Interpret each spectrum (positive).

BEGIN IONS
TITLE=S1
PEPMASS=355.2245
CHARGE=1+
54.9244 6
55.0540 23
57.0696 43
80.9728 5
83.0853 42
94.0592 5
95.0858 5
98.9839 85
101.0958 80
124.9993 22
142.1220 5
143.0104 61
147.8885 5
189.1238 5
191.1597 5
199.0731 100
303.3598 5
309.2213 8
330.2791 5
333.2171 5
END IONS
C16H36O6P+; most likely C16H35O6P as [M+H]+. No structure assigned. Class: Organic phosphoric acids and derivatives. (p = 0.95). Retention 18.6 min.
Structure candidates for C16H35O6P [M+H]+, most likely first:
  CCCCOCCOP(=O)(OCCCC)OCCOCCCC (in silico) 22%
  not listed 78%
Peaks:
  55.0540 = C4H7+
  57.0696 = C4H9+
  80.9728 = H2O3P+
  83.0853 = C6H11+
  95.0858 = C7H11+
  98.9839 = H4O4P+
  101.0958 = C6H13O+
  124.9993 = C2H6O4P+
  143.0104 = C2H8O5P+
  199.0731 = C6H16O5P+ (loss of C10H20O)

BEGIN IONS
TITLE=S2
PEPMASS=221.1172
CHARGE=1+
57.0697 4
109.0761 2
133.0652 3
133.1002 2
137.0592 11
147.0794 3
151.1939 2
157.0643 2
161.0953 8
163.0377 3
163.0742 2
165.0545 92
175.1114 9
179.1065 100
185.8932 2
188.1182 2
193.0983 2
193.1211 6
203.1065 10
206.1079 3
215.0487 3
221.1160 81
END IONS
The ion is C13H17O3+. (p = 1.00). Retention 18.7 min.
Peaks:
  137.0592 = C8H9O2+ (loss of C5H8O)
  161.0953 = C11H13O+ (loss of C2H4O2)
  165.0545 = C9H9O3+ (loss of C4H8)
  175.1114 = C12H15O+ (loss of CH2O2)
  179.1065 = C11H15O2+ (loss of C2H2O)
  193.1211 = C12H17O2+ (loss of CO)
  203.1065 = C13H15O2+ (loss of H2O)
  221.1160 = C13H17O3+ precursor

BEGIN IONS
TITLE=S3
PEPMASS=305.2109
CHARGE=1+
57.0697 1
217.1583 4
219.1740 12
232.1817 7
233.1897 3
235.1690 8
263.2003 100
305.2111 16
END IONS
The ion is C19H29O3+. (p = 1.00). Retention 18.7 min.
Structure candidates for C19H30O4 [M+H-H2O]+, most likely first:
  CCOC(=O)CC(O)c1cc(C(C)(C)C)c(O)c(C(C)(C)C)c1 (in silico) 13%
  not listed 87%
Peaks:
  219.1740 = C15H23O+ (loss of C4H6O2)
  235.1690 = C15H23O2+ (loss of C4H6O)
  263.2003 = C17H27O2+ (loss of C2H2O)
  305.2111 = C19H29O3+ precursor

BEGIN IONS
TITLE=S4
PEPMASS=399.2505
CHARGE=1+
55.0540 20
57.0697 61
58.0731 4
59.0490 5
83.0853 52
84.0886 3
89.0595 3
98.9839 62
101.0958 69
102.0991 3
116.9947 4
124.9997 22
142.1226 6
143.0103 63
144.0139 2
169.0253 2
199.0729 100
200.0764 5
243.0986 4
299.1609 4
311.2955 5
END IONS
Tri(butoxyethyl)phosphate, C18H39O7P, [M+H]+, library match (level 2). SMILES O(CCOCCCC)P(=O)(OCCOCCCC)OCCOCCCC. Retention 18.8 min.
Peaks:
  55.0540 = C4H7+
  57.0697 = C4H9+
  59.0490 = C3H7O+
  83.0853 = C6H11+
  89.0595 = C4H9O2+
  98.9839 = H4O4P+
  101.0958 = C6H13O+
  124.9997 = C2H6O4P+
  143.0103 = C2H8O5P+
  199.0729 = C6H16O5P+
  243.0986 = C8H20O6P+ (loss of C10H20O)
  299.1609 = C12H28O6P+ (loss of C6H12O)

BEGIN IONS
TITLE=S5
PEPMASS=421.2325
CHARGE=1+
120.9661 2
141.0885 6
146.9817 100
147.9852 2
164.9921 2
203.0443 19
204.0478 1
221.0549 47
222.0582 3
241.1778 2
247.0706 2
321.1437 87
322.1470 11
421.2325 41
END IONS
C18H39NaO7P+; most likely C18H39O7P as [M+Na]+. No structure assigned. Class: Organic phosphoric acids and derivatives. (p = 1.00). Retention 18.9 min.
Structure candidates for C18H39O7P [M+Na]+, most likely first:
  Tri(butoxyethyl)phosphate, CCCCOCCOP(=O)(OCCOCCCC)OCCOCCCC 17%
  not listed 83%
Peaks:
  141.0885 = C6H14NaO2+
  146.9817 = C2H5NaO4P+
  203.0443 = C6H13NaO4P+
  221.0549 = C6H15NaO5P+
  321.1437 = C12H27NaO6P+ (loss of C6H12O)
  421.2325 = C18H39NaO7P+ precursor

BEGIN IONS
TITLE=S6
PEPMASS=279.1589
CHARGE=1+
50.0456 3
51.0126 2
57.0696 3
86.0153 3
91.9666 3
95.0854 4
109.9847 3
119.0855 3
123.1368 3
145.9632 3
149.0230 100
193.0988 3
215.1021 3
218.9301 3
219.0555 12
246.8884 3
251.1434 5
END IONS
C16H23O4+; most likely C16H22O4 as [M+H]+. No structure assigned. Class: Benzene and substituted derivatives. (p = 0.91). Retention 19.2 min.
Structure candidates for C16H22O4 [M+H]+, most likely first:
  Dibutyl phthalate, CCCCOC(=O)c1ccccc1C(=O)OCCCC 30%
  Diisobutyl phthalate, CC(C)COC(=O)c1ccccc1C(=O)OCC(C)C 11%
  Octyl hydrogen phthalate, CCCCCCCCOC(=O)c1ccccc1C(=O)O 5%
  not listed 54%
Peaks:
  149.0230 = C8H5O3+ (loss of C8H18O)

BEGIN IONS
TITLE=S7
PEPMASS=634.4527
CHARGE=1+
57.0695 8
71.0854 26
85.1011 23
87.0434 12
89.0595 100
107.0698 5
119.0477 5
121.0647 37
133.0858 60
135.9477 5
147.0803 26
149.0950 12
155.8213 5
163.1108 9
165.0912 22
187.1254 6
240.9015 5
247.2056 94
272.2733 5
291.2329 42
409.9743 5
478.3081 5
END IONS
[M+NH4]+ of C33H60O10. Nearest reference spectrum Nonoxynol-9, CCCCCCCCCc1ccc(OCCOCCOCCOCCOCCOCCOCCOCCOCCO)cc1; the fit is partial, so an isomer is as likely. Retention 19.4 min.
Peaks:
  57.0695 = C4H9+
  71.0854 = C5H11+
  85.1011 = C6H13+
  87.0434 = C4H7O2+
  89.0595 = C4H9O2+
  107.0698 = C4H11O3+
  121.0647 = C8H9O+
  133.0858 = C6H13O3+
  147.0803 = C10H11O+
  149.0950 = C10H13O+
  163.1108 = C11H15O+
  165.0912 = C10H13O2+
  247.2056 = C17H27O+

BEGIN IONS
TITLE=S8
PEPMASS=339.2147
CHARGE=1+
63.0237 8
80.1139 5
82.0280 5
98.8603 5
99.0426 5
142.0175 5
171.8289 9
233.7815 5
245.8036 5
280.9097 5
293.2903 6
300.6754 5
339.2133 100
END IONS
Unknown. Retention 19.4 min.

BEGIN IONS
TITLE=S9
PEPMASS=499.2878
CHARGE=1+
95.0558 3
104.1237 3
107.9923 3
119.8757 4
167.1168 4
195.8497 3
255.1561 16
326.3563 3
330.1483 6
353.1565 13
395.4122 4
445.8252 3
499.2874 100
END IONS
No annotation. Retention 19.7 min.

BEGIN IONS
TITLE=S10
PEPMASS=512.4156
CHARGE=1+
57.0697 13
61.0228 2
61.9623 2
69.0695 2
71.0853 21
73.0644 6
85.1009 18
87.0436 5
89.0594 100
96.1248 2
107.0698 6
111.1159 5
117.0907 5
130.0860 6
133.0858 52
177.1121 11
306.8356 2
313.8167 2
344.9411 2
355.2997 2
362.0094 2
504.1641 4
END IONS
C26H58NO8+; most likely C26H54O8 as [M+NH4]+. No structure assigned. Class: Organooxygen compounds. (p = 0.96). Retention 19.8 min.
Structure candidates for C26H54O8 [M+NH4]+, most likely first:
  Dodecylheptaglycol, CCCCCCCCCCCCOCCOCCOCCOCCOCCOCCOCCO 53%
  not listed 47%
Peaks:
  57.0697 = C4H9+
  71.0853 = C5H11+
  73.0644 = C4H9O+
  85.1009 = C6H13+
  87.0436 = C4H7O2+
  89.0594 = C4H9O2+
  107.0698 = C4H11O3+
  111.1159 = C8H15+
  117.0907 = C6H13O2+
  133.0858 = C6H13O3+
  177.1121 = C8H17O4+

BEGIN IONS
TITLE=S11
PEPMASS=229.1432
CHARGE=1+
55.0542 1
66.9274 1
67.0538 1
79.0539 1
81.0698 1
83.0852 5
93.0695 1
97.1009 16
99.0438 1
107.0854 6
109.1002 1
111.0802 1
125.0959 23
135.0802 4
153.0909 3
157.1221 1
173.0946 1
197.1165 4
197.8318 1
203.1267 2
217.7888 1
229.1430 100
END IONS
The ion is C12H21O4+. (p = 1.00). Retention 19.9 min.
Peaks:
  55.0542 = C4H7+ (loss of C8H14O4)
  67.0538 = C5H7+ (loss of C7H14O4)
  81.0698 = C6H9+ (loss of C6H12O4)
  83.0852 = C6H11+ (loss of C6H10O4)
  93.0695 = C7H9+ (loss of C5H12O4)
  97.1009 = C7H13+ (loss of C5H8O4)
  99.0438 = C5H7O2+ (loss of C7H14O2)
  107.0854 = C8H11+ (loss of C4H10O4)
  125.0959 = C8H13O+ (loss of C4H8O3)
  135.0802 = C9H11O+ (loss of C3H10O3)
  153.0909 = C9H13O2+ (loss of C3H8O2)
  157.1221 = C9H17O2+ (loss of C3H4O2)
  197.1165 = C11H17O3+ (loss of CH4O)
  203.1267 = C10H19O4+ (loss of C2H2)
  229.1430 = C12H21O4+ precursor

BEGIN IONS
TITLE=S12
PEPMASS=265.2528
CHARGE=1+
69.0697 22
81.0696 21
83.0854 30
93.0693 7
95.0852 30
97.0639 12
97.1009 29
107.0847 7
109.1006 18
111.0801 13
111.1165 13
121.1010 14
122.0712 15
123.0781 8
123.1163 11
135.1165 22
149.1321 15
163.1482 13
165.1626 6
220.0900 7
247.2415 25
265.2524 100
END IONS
The ion is C18H33O+. (p = 1.00). Retention 20.7 min.
Peaks:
  69.0697 = C5H9+ (loss of C13H24O)
  81.0696 = C6H9+ (loss of C12H24O)
  83.0854 = C6H11+ (loss of C12H22O)
  93.0693 = C7H9+ (loss of C11H24O)
  95.0852 = C7H11+ (loss of C11H22O)
  97.0639 = C6H9O+ (loss of C12H24)
  97.1009 = C7H13+ (loss of C11H20O)
  107.0847 = C8H11+ (loss of C10H22O)
  109.1006 = C8H13+ (loss of C10H20O)
  111.0801 = C7H11O+ (loss of C11H22)
  111.1165 = C8H15+ (loss of C10H18O)
  121.1010 = C9H13+ (loss of C9H20O)
  123.1163 = C9H15+ (loss of C9H18O)
  135.1165 = C10H15+ (loss of C8H18O)
  149.1321 = C11H17+ (loss of C7H16O)
  163.1482 = C12H19+ (loss of C6H14O)
  165.1626 = C12H21+ (loss of C6H12O)
  247.2415 = C18H31+ (loss of H2O)
  265.2524 = C18H33O+ precursor

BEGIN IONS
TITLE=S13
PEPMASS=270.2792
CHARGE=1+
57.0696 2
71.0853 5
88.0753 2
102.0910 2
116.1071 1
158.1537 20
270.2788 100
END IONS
C17H36NO+; most likely C17H35NO as [M+H]+. No structure assigned. (p = 0.95). Retention 20.8 min.
Structure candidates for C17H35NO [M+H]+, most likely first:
  N,N-bis(2-ethylhexyl)formamide, CCCCC(CC)CN(C=O)CC(CC)CCCC 28%
  N,N-dioctylformamide, CCCCCCCCN(C=O)CCCCCCCC 6%
  N-octylnonanamide, CCCCCCCCNC(=O)CCCCCCCC 4%
  not listed 62%
Peaks:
  57.0696 = C4H9+
  71.0853 = C5H11+ (loss of C12H25NO)
  88.0753 = C4H10NO+ (loss of C13H26)
  102.0910 = C5H12NO+ (loss of C12H24)
  158.1537 = C9H20NO+ (loss of C8H16)
  270.2788 = C17H36NO+ precursor

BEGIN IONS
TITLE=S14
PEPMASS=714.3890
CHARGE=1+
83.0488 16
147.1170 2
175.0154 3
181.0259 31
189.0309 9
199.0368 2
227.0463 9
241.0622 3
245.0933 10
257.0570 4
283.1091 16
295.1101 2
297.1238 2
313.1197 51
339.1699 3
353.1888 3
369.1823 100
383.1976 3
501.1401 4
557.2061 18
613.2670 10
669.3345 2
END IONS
Unknown. Retention 20.8 min.

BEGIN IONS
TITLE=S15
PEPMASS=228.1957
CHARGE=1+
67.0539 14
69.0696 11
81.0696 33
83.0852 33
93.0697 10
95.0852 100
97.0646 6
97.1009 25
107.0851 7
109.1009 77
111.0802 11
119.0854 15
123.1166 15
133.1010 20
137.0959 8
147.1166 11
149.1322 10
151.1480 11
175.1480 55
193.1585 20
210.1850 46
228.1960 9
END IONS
The ion is C13H26NO2+. (p = 1.00). Retention 21.2 min.
Peaks:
  67.0539 = C5H7+ (loss of C8H19NO2)
  69.0696 = C5H9+ (loss of C8H17NO2)
  81.0696 = C6H9+ (loss of C7H17NO2)
  83.0852 = C6H11+ (loss of C7H15NO2)
  93.0697 = C7H9+ (loss of C6H17NO2)
  95.0852 = C7H11+ (loss of C6H15NO2)
  97.0646 = C6H9O+ (loss of C7H17NO)
  97.1009 = C7H13+ (loss of C6H13NO2)
  107.0851 = C8H11+ (loss of C5H15NO2)
  109.1009 = C8H13+ (loss of C5H13NO2)
  111.0802 = C7H11O+ (loss of C6H15NO)
  119.0854 = C9H11+ (loss of C4H15NO2)
  123.1166 = C9H15+ (loss of C4H11NO2)
  133.1010 = C10H13+ (loss of C3H13NO2)
  147.1166 = C11H15+ (loss of C2H11NO2)
  149.1322 = C11H17+ (loss of C2H9NO2)
  151.1480 = C11H19+ (loss of C2H7NO2)
  175.1480 = C13H19+ (loss of 2 H2O + NH3)
  193.1585 = C13H21O+ (loss of H2O + NH3)
  210.1850 = C13H24NO+ (loss of H2O)
  228.1960 = C13H26NO2+ precursor

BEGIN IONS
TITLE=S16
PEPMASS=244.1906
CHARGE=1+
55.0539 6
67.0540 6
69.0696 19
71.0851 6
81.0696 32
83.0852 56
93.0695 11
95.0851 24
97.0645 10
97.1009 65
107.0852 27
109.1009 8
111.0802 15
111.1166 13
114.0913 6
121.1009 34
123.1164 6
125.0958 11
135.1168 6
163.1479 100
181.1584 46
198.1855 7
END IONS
The ion is C13H26NO3+. (p = 1.00). Retention 21.2 min.
Peaks:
  55.0539 = C4H7+ (loss of C9H19NO3)
  67.0540 = C5H7+ (loss of C8H19NO3)
  69.0696 = C5H9+ (loss of C8H17NO3)
  71.0851 = C5H11+ (loss of C8H15NO3)
  81.0696 = C6H9+ (loss of C7H17NO3)
  83.0852 = C6H11+ (loss of C7H15NO3)
  93.0695 = C7H9+ (loss of C6H17NO3)
  95.0851 = C7H11+ (loss of C6H15NO3)
  97.0645 = C6H9O+ (loss of C7H17NO2)
  97.1009 = C7H13+ (loss of C6H13NO3)
  107.0852 = C8H11+ (loss of C5H15NO3)
  109.1009 = C8H13+ (loss of C5H13NO3)
  111.0802 = C7H11O+ (loss of C6H15NO2)
  111.1166 = C8H15+ (loss of C5H11NO3)
  114.0913 = C6H12NO+ (loss of C7H14O2)
  121.1009 = C9H13+ (loss of C4H13NO3)
  123.1164 = C9H15+ (loss of C4H11NO3)
  125.0958 = C8H13O+ (loss of C5H13NO2)
  135.1168 = C10H15+ (loss of C3H11NO3)
  163.1479 = C12H19+ (loss of CH7NO3)
  181.1584 = C12H21O+ (loss of CH5NO2)
  198.1855 = C12H24NO+ (loss of CH2O2)

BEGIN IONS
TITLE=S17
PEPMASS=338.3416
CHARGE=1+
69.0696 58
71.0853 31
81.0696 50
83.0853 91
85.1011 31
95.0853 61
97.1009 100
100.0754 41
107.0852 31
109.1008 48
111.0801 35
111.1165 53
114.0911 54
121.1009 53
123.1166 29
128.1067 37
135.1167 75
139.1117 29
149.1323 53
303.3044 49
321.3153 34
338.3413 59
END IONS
[M+H]+ of FA 22:1 amide, C22H43NO; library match, given at the level the spectrum supports. Retention 21.3 min.
Peaks:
  69.0696 = C5H9+
  71.0853 = C5H11+
  81.0696 = C6H9+
  83.0853 = C6H11+
  85.1011 = C6H13+
  95.0853 = C7H11+
  97.1009 = C7H13+
  100.0754 = C5H10NO+
  107.0852 = C8H11+
  109.1008 = C8H13+
  111.0801 = C7H11O+
  111.1165 = C8H15+
  114.0911 = C6H12NO+
  121.1009 = C9H13+
  123.1166 = C9H15+
  128.1067 = C7H14NO+
  135.1167 = C10H15+
  139.1117 = C9H15O+ (loss of C13H29N)
  149.1323 = C11H17+ (loss of C11H27NO)
  303.3044 = C22H39+ (loss of H2O + NH3)
  321.3153 = C22H41O+ (loss of NH3)
  338.3413 = C22H44NO+ precursor

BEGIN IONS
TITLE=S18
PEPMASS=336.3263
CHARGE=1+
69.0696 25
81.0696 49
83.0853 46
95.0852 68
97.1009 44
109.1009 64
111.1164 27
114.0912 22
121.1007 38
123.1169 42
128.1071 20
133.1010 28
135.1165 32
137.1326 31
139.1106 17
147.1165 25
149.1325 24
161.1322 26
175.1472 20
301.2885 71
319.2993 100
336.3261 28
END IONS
C22H42NO+; most likely C22H41NO as [M+H]+. No structure assigned. (p = 0.93). Retention 21.6 min.
Peaks:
  69.0696 = C5H9+
  81.0696 = C6H9+
  83.0853 = C6H11+
  95.0852 = C7H11+
  97.1009 = C7H13+
  109.1009 = C8H13+
  111.1164 = C8H15+
  114.0912 = C6H12NO+
  121.1007 = C9H13+
  123.1169 = C9H15+
  128.1071 = C7H14NO+
  133.1010 = C10H13+
  135.1165 = C10H15+
  137.1326 = C10H17+ (loss of C12H25NO)
  139.1106 = C9H15O+ (loss of C13H27N)
  147.1165 = C11H15+ (loss of C11H27NO)
  149.1325 = C11H17+ (loss of C11H25NO)
  161.1322 = C12H17+ (loss of C10H25NO)
  175.1472 = C13H19+ (loss of C9H23NO)
  301.2885 = C22H37+ (loss of H2O + NH3)
  319.2993 = C22H39O+ (loss of NH3)
  336.3261 = C22H42NO+ precursor

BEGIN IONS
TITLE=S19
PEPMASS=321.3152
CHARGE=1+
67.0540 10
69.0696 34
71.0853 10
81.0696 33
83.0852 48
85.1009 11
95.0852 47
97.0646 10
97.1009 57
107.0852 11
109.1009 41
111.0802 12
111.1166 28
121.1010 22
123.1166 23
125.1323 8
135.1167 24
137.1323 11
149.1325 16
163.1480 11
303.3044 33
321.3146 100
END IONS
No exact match. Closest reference: FA 18:1 ([M+H-H2O]+ 265.2526), shifted by +56.0626 (+C4H8). Ion formula C22H41O+. Probably C4H8 more (longer chain); the site is not known. Retention 22.2 min.
Peaks:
  67.0540 = C5H7+
  69.0696 = C5H9+
  71.0853 = C5H11+
  81.0696 = C6H9+
  83.0852 = C6H11+
  85.1009 = C6H13+
  95.0852 = C7H11+
  97.0646 = C6H9O+
  97.1009 = C7H13+
  107.0852 = C8H11+
  109.1009 = C8H13+
  111.0802 = C7H11O+
  111.1166 = C8H15+
  121.1010 = C9H13+
  123.1166 = C9H15+ (loss of C13H26O)
  125.1323 = C9H17+ (loss of C13H24O)
  135.1167 = C10H15+ (loss of C12H26O)
  137.1323 = C10H17+ (loss of C12H24O)
  149.1325 = C11H17+ (loss of C11H24O)
  163.1480 = C12H19+ (loss of C10H22O)
  303.3044 = C22H39+ (loss of H2O)
  321.3146 = C22H41O+ precursor

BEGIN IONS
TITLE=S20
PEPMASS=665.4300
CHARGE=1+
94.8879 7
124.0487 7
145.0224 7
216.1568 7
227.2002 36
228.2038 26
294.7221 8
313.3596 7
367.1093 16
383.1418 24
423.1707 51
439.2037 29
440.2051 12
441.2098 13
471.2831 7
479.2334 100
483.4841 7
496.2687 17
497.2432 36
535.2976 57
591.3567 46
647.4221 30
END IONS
Not annotated. Retention 23.0 min.

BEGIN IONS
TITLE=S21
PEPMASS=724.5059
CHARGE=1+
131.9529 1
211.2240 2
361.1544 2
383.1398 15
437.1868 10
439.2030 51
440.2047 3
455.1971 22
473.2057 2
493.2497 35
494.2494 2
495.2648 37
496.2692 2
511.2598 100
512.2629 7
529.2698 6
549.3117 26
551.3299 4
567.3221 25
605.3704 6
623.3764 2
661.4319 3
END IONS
No confident match or formula. Retention 23.3 min.

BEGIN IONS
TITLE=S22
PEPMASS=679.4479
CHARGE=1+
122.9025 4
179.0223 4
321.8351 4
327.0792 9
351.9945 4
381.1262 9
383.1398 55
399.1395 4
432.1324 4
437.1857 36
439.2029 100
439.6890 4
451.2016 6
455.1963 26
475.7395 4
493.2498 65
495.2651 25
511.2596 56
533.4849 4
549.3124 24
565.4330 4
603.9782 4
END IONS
No annotation. Retention 23.3 min.

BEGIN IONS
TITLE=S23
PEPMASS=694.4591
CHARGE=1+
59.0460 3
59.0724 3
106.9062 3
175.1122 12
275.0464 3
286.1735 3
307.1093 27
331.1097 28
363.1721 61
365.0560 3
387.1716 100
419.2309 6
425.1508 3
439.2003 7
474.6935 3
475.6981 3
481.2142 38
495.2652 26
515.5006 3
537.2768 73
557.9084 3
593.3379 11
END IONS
Unassigned. Retention 23.4 min.

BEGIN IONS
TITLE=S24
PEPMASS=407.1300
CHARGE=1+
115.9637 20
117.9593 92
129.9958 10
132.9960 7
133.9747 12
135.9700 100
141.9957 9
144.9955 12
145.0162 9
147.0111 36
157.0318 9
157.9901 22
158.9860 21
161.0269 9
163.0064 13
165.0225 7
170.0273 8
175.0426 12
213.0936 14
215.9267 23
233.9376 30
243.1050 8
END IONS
Unassigned. Retention 24.3 min.

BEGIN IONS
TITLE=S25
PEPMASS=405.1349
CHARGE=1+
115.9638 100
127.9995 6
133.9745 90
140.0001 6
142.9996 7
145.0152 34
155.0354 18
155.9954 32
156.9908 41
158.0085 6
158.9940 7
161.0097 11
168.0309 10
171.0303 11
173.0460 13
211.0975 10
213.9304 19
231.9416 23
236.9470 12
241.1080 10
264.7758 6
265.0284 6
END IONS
No annotation. Retention 24.6 min.

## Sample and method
Source given for the study: environmental samples
Mass spectrometer: Q Exactive
Preparation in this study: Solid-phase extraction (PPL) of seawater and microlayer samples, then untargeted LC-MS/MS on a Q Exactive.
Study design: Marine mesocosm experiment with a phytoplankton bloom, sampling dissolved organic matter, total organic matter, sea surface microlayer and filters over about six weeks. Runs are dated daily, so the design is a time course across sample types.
Extract: solid-phase extraction (PPL)
Material: sea surface microlayer
Setting: seaspray mesocosm
Dataset: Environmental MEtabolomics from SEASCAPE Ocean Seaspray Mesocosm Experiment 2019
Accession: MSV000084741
